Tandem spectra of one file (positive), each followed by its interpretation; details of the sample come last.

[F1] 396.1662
strong (>30%): 234.114 [C13H16NO3+] 396.165
medium (5-30%): 175.062 189.079 190.086 [C11H12NO2+] 235.117
weak (<5%): 147.045 174.058 191.091 216.102 236.116
Assignment: Ion C19H26NO8+, likely [M+H]+ of C19H25NO8; structure open. (p = 0.90). Observed at 1.4 min.
Ranked candidates for C19H25NO8 [M+H]+: CC(O)Cc1cc(=O)c2cc(OC3OC(CO)C(O)C(O)C3O)ccc2n1C (in silico), p=0.12; not listed, p=0.88

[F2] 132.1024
strong (>30%): 86.097 [C5H12N+] 132.102 [C6H14NO2+ precursor]
weak (<5%): 87.101 88.037 112.970 122.018
Assignment: Ion C6H14NO2+, likely [M+H]+ of C6H13NO2; structure open. Likely class: Carboxylic acids and derivatives. (p = 0.94). Observed at 0.4 min.
Ranked candidates for C6H13NO2 [M+H]+: Leucine, CC(C)CC(N)C(=O)O, p=0.34; not listed, p=0.66

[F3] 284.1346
strong (>30%): 85.028 [C4H5O2+] 127.041 [C6H7O3+] 145.050 [C6H9O4+] 163.061 [C6H11O5+]
medium (5-30%): 77.061 [C3H9O2+] 91.039 [C3H7O3+] 97.029 [C5H5O2+] 105.054 [C4H9O3+] 146.052 180.089 203.021 204.989 267.109 [C10H19O8+] 284.137 [C10H22NO8+ precursor]
Assignment: Ion C10H22NO8+, likely [M+NH4]+ of C10H18O8; structure open. (p = 0.96). Observed at 0.4 min.

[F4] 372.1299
strong (>30%): 124.040 [C6H6NO2+] 250.072 [C12H12NO5+] 268.083 [C12H14NO6+] 372.129 [C16H22NO9+ precursor]
medium (5-30%): 85.030 99.045 [C5H7O2+] 106.030 [C6H4NO+] 109.027 125.043 127.037 147.046 269.090 286.097 328.162
Assignment: Ion C16H22NO9+, likely [M+H]+ of C16H21NO9; structure open. (p = 0.94). Observed at 1.7 min.
Ranked candidates for C16H21NO9 [M+H]+: CC(C)(OC1OC(COC(=O)c2cccnc2)C(O)C(O)C1O)C(=O)O (in silico), p=0.13; not listed, p=0.87

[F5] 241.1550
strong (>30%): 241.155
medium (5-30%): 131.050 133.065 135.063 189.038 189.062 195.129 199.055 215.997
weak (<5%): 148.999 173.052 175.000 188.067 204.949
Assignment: No confident match or formula. Observed at 0.5 min.

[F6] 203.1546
strong (>30%): 144.081 [C10H10N+] 203.154 [C13H19N2+ precursor]
medium (5-30%): 145.084
weak (<5%): 115.054 117.069 143.073
Assignment: Composition C13H19N2+; not identified further. Likely class: Indoles and derivatives. (p = 1.00). Observed at 1.6 min.
Ranked candidates for C13H19N2 [M]+: N,N,N-trimethyltryptamine, C[N+](C)(C)CCc1c[nH]c2ccccc12, p=0.30; not listed, p=0.70

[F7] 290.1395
strong (>30%): 290.139 [C16H20NO4+ precursor]
medium (5-30%): 172.077 [C11H10NO+] 202.087 [C12H12NO2+] 230.118 [C14H16NO2+] 272.127 [C16H18NO3+]
weak (<5%): 144.081 [C10H10N+] 173.081 200.070 [C12H10NO2+] 203.088 216.103 [C13H14NO2+] 231.120 232.097 [C13H14NO3+] 244.135 [C15H18NO2+] 260.129
Assignment: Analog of Dubinidine (COc1c2c(nc3ccccc13)OC(C(C)(O)CO)C2); mass difference +14.0157, +CH2. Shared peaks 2, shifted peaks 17. That gives C16H19NO4 ([M+H]+). The link is tentative. Observed at 1.7 min.

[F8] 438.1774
strong (>30%): 204.067 [C11H10NO3+] 258.113 [C15H16NO3+] 276.125 [C15H18NO4+] 438.177 [C21H28NO9+ precursor]
medium (5-30%): 205.068 228.065 [C13H10NO3+] 259.116 277.124 [C19H17O2+]
weak (<5%): 148.038 193.049 [C10H9O4+] 226.087 240.106 278.129 436.158
Assignment: Ion C21H28NO9+, likely [M+H]+ of C21H27NO9; structure open. (p = 0.94). Observed at 2.0 min.

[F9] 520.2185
strong (>30%): 175.039 [C10H7O3+] 207.066 [C11H11O4+] 520.218 [C26H34NO10+ precursor]
medium (5-30%): 121.066 [C8H9O+] 147.044 [C9H7O2+] 152.106 [C9H14NO+] 208.071 351.108 [C17H19O8+]
weak (<5%): 119.049 [C8H7O+] 151.076 176.040 225.147 265.084 369.115
Assignment: Ion C26H34NO10+, likely [M+H]+ of C26H33NO10; structure open. Likely class: Cinnamic acids and derivatives. (p = 0.97). Observed at 2.2 min.
Ranked candidates for C26H33NO10 [M+H]+: CNCCc1ccc(OC2OC(COC(=O)C=Cc3cc(OC)c(O)c(OC)c3)C(O)C(O)C2O)cc1 (in silico), p=0.21; not listed, p=0.79

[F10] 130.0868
strong (>30%): 130.087 [C6H12NO2+ precursor]
medium (5-30%): 84.081 [C5H10N+]
weak (<5%): 86.095 88.041 [C3H6NO2+] 111.009 113.970 114.972 116.933
Assignment: Ion C6H12NO2+, likely [M+H]+ of C6H11NO2; structure open. (p = 0.92). Observed at 0.3 min.
Ranked candidates for C6H11NO2 [M+H]+: Coronamic acid, CCC1CC1(N)C(=O)O, p=0.10; Pipecolic acid, O=C(O)C1CCCCN1, p=0.03; 2-(dimethylamino)but-3-enoic acid, C=CC(C(=O)O)N(C)C, p=0.03; not listed, p=0.84

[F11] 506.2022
strong (>30%): 207.066 [C11H11O4+]
medium (5-30%): 121.065 [C8H9O+] 138.092 [C8H12NO+] 147.047 175.040 [C10H7O3+] 208.069 351.107 [C17H19O8+] 369.118 [C17H21O9+] 506.203 [C25H32NO10+ precursor]
weak (<5%): 119.049 122.063 176.043 225.076 267.090
Assignment: Ion C25H32NO10+, likely [M+H]+ of C25H31NO10; structure open. (p = 0.98). Observed at 2.2 min.
Ranked candidates for C25H31NO10 [M+H]+: COc1cc(C=CC(=O)OCC2OC(Oc3ccc(CCN)cc3)C(O)C(O)C2O)cc(OC)c1O (in silico), p=0.19; not listed, p=0.81

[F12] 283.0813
strong (>30%): 121.028 [C7H5O2+]
medium (5-30%): 85.030 [C4H5O2+] 95.052 121.007 127.036 139.036 145.050 [C6H9O4+] 261.067 265.070 [C13H13O6+] 283.085 [C13H15O7+ precursor]
weak (<5%): 122.029 217.035 [C8H9O7+] 229.074 264.995
Assignment: Composition C13H15O7+; not identified further. (p = 1.00). Observed at 2.2 min.

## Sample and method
Sample origin: Citrus sinensis
Instrument: maXis 4G
Preparation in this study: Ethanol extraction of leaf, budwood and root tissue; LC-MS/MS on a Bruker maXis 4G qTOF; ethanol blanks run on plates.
This injection: disease rating: 3.5; material: Roots; setting: orchard grove; strain: Parson Brown scion; genotype: rootstock Sour Orange; health: Sick; extract: ethanol
Data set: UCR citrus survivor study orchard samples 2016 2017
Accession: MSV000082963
